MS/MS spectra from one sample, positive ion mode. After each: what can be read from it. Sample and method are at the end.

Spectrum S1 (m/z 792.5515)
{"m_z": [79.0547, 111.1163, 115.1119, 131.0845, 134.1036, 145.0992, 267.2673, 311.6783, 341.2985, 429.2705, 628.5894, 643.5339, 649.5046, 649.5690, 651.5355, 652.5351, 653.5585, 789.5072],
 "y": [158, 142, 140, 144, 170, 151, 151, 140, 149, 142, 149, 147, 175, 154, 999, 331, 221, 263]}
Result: [M+H]+ of PE 40:6, C45H78NO8P (rule-based lipid annotation). RT = 12.1 min.
Annotated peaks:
- 79.0547 = C6H7+
- 111.1163 = C8H15+
- 115.1119 = C7H15O+
- 267.2673 = C18H35O+
- 651.5355 = C43H71O4+

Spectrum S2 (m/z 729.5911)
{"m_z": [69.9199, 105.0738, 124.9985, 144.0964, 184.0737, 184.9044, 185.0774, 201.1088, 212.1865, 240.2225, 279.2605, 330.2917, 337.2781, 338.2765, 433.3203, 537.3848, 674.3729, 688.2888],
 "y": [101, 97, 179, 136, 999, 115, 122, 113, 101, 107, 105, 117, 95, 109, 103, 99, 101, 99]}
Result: Lipid: SM 36:2;O2 (C41H81N2O6P, [M+H]+). RT = 9.0 min.
Annotated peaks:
- 124.9985 = C4HN2O3+
- 184.0737 = C5H15NO4P+
- 433.3203 = C22H46N2O4P+

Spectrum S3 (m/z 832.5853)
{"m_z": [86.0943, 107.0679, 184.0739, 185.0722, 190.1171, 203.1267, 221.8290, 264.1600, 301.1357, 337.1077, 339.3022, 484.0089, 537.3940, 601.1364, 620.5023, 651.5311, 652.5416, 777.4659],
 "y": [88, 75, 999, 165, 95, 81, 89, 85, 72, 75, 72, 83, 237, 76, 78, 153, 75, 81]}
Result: Level 3: PC 40:7 | C48H82NO8P | [M+H]+. RT = 8.7 min.
Annotated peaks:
- 184.0739 = C5H15NO4P+
- 203.1267 = C10H19O4+
- 264.1600 = C15H22NO3+
- 337.1077 = C20H17O5+

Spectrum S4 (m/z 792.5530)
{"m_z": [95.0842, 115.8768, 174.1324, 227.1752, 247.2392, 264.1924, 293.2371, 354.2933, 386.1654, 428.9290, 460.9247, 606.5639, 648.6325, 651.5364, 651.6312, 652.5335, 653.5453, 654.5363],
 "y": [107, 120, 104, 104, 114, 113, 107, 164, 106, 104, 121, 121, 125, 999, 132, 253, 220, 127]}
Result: Fragments are those of a phosphatidylethanolamine. Mass fits PE 40:6, C45H78NO8P, as [M+H]+. RT = 7.2 min.
Annotated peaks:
- 606.5639 = C42H72NO+
- 651.5364 = C43H71O4+

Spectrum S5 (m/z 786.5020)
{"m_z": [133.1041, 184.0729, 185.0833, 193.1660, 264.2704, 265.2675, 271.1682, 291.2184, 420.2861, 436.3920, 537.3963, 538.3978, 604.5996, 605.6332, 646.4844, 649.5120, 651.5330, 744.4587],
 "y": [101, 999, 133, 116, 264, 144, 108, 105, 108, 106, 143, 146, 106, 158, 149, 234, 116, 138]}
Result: Level 4: C45H73NO8P+. RT = 8.1 min.
Annotated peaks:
- 184.0729 = C5H15NO4P+
- 185.0833 = C12H11NO+•
- 291.2184 = C18H29NO2+•
- 420.2861 = C21H43NO5P+
- 537.3963 = C35H53O4+
- 651.5330 = C43H71O4+
- 744.4587 = C42H67NO8P+ loss of C3H6

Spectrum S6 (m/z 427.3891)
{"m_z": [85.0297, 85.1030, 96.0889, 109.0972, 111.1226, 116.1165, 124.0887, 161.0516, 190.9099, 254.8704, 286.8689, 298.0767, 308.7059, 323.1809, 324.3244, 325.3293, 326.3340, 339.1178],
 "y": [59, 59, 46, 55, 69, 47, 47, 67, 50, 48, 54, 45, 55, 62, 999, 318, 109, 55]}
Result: Ion C25H51N2O3+, likely [M+H]+ of C25H50N2O3; structure open. Class: Carboxylic acids and derivatives. Estimated probability 0.90. RT = 7.5 min.
Structure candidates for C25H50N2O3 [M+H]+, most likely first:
- carboxymethyl-dimethyl-[3-(octadecanoylamino)propyl]azanium, CCCCCCCCCCCCCCCCCC(=O)NCCC[N+](C)(C)CC(=O)[O-]: 0.38
- CC(C)CCCCCCCCCCCCCCC(=O)NCCC[N+](C)(C)CC(=O)[O-]: 0.06
- not listed: 0.56
Annotated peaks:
- 324.3244 = C21H42NO+

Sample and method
Organism or sample type: Mus musculus
Mass spectrometer: maXis
Genotype: germ free
Extract: methanol-water (1:1)
Sex: female
Health: healthy
Method: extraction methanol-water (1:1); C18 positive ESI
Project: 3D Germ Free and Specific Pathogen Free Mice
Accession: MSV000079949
